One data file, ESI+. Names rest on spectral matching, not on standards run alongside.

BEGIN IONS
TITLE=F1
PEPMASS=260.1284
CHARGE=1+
84.0815 47 C5H10N+
107.0497 90 C7H7O+
108.0526 7
127.1234 18
154.0866 100 C8H12NO2+
155.0915 10
155.1179 10
166.0865 9 C9H12NO2+ loss of C6H6O
243.1868 7
260.1304 25 C15H18NO3+ precursor
END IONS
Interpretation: Ion C15H18NO3+, likely [M+H]+ of C15H17NO3; structure open. Confidence 0.96. RT 2.2 min.

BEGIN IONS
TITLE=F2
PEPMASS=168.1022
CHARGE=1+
70.0659 5 C4H8N+ loss of C5H6O2
94.0659 3 C6H8N+ loss of C3H6O2
108.0815 7 C7H10N+ loss of C2H4O2
122.0606 4 C7H8NO+ loss of C2H6O
122.0969 47 C8H12N+ loss of CH2O2
123.1004 4
150.0917 36 C9H12NO+ loss of H2O
151.0850 6
151.0958 3
168.1023 100 C9H14NO2+ precursor
END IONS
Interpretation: Composition C9H14NO2+; not identified further. Confidence 0.98. RT 2.2 min.

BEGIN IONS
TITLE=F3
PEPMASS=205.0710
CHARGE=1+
69.0343 66 C4H5O+
81.0342 99 C5H5O+
85.0291 100 C4H5O2+
97.0291 100 C5H5O2+
99.0446 38 C5H7O2+
109.0290 59 C6H5O2+ loss of C2H8O4
116.0533 62
127.0395 52 C6H7O3+ loss of C2H6O3
149.0236 94
160.0758 32
END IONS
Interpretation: Composition C8H13O6+; not identified further. Confidence 0.99. RT 2.2 min.

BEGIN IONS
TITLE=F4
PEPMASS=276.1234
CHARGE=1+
107.0497 100 C7H7O+
108.0530 7
134.0603 7 C8H8NO+
152.0710 42 C8H10NO2+
153.0744 3
170.0816 63 C8H12NO3+
171.0852 6
276.1240 15 C15H18NO4+ precursor
END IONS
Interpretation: Ion C15H18NO4+, likely [M+H]+ of C15H17NO4; structure open. Confidence 0.94. RT 2.3 min.

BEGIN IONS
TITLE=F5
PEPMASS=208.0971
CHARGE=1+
84.9604 24
107.0497 55 C7H7O+
121.0653 74 C8H9O+ loss of C3H5NO2
149.0593 21
150.0552 36 C8H8NO2+ loss of C3H6O
177.0548 31 C10H9O3+ loss of CH5N
190.0860 32
191.0842 20
192.0659 22 C10H10NO3+ loss of CH4
208.0965 100 C11H14NO3+ precursor
END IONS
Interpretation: Composition C11H14NO3+; not identified further. Confidence 0.99. RT 2.3 min.

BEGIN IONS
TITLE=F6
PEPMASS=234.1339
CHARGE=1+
86.0608 60 C4H8NO+
104.0712 100 C4H10NO2+
124.0764 15
130.0503 29 C5H8NO3+
165.0551 23
193.0497 31
198.1132 26 C10H16NO3+ loss of 2 H2O
216.1236 75 C10H18NO4+ loss of H2O
217.0978 22
234.1341 64 C10H20NO5+ precursor
END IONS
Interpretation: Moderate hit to Hopantenic acid, CC(C)(CO)C(O)C(=O)NCCCC(=O)O; C10H19NO5 as [M+H]+. The formula is firmer than the structure. RT 2.3 min.

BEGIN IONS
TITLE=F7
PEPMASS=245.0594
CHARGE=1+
80.0502 11 C5H6N+
108.0451 7 C6H6NO+
114.0377 12 C5H8NS+
121.0653 21 C8H9O+
126.0554 7 C6H8NO2+
142.0325 100 C6H8NOS+
143.0361 9
170.0274 28 C7H8NO2S+ loss of C2H5NO2
219.0771 6
245.0607 9 C9H13N2O4S+ precursor
END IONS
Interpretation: Ion C9H13N2O4S+, likely [M+H]+ of C9H12N2O4S; structure open. Class: Carboxylic acids and derivatives. Confidence 0.92. RT 2.3 min.
Candidates for C9H12N2O4S [M+H]+, with the chance of each: 10% O=C(O)CNC(=O)C1CSC2CCC(=O)N21 (in silico); 5% O=C(O)CNC(=O)C12CCC(=O)N1CCS2 (in silico); 85% none of these

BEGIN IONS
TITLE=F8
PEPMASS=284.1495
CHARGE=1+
105.0705 86 C8H9+
106.0737 9
134.0968 41 C9H12N+
135.1003 6
248.1287 13 C14H18NO3+ loss of 2 H2O
249.1333 3
266.1393 100 C14H20NO4+ loss of H2O
267.1427 21
284.1498 27 C14H22NO5+ precursor
END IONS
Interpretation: Ion C14H22NO5+, likely [M+H]+ of C14H21NO5; structure open. Confidence 1.00. RT 2.4 min.
Candidates for C14H21NO5 [M+H]+, with the chance of each: 11% 3,4,5,6-tetrahydroxy-2-(2-phenylethylamino)hexanal, O=CC(NCCc1ccccc1)C(O)C(O)C(O)CO; 5% OCC1OC(O)(CNCCc2ccccc2)C(O)C1O (in silico); 5% OC1COC(O)(CNCCc2ccccc2)C(O)C1O (in silico); 3% OCC1(O)OC(CNCCc2ccccc2)C(O)C1O; 76% none of these

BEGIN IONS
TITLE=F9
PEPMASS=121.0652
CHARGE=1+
79.0549 9 C6H7+ loss of C2H2O
80.0502 6
91.0548 31 C7H7+ loss of CH2O
93.0454 6
93.0705 49 C7H9+ loss of CO
94.0659 21
95.0498 8 C6H7O+ loss of C2H2
103.0548 33 C8H7+ loss of H2O
105.0705 31
121.0655 100 C8H9O+ precursor
END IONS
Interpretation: Composition C8H9O+; not identified further. Confidence 1.00. RT 2.4 min.

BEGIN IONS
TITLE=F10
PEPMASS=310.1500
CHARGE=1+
69.0343 43 C4H5O+
81.0343 45 C5H5O+
85.0291 67 C4H5O2+
85.0655 58 C5H9O+
86.0971 34
107.0498 54 C7H7O+
109.0289 60 C6H5O2+
127.0394 74 C6H7O3+
187.0605 77
205.0712 100 C8H13O6+
END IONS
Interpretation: Composition C12H24NO8+; not identified further. Confidence 0.99. RT 2.4 min.

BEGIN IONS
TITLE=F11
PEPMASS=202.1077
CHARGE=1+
60.0817 22 C3H10N+
86.0608 23 C4H8NO+
86.0971 56 C5H12N+
87.0447 21 C4H7O2+
97.0290 19 C5H5O2+
125.0237 20 C6H5O3+ loss of C3H11NO
167.0709 12 C9H11O3+ loss of H2O + NH3
184.0989 16
184.1336 55
202.1078 100 C9H16NO4+ precursor
END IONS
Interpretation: Composition C9H16NO4+; not identified further. Confidence 0.94. RT 2.4 min.

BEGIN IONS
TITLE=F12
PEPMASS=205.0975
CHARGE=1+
81.0342 12
85.0291 14
97.0290 11
118.0656 21 C8H8N+ loss of C3H5NO2
144.0811 17 C10H10N+ loss of CH3NO2
146.0603 85 C9H8NO+ loss of C2H5NO
147.0638 13
149.0236 12
188.0710 100 C11H10NO2+ loss of NH3
189.0745 19
END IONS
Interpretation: [M+H]+ of C11H12N2O2. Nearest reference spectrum Tryptophan, NC(Cc1c[nH]c2ccccc12)C(=O)O; the fit is partial, so an isomer is as likely. Could also be O=C(O)CNCc1c[nH]c2ccccc12. (Organoheterocyclic compounds > Indoles and derivatives). RT 2.5 min.

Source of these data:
Species: Cyrtopodium glutiniferum
Mass spectrometer: Q Exactive Plus
Preparation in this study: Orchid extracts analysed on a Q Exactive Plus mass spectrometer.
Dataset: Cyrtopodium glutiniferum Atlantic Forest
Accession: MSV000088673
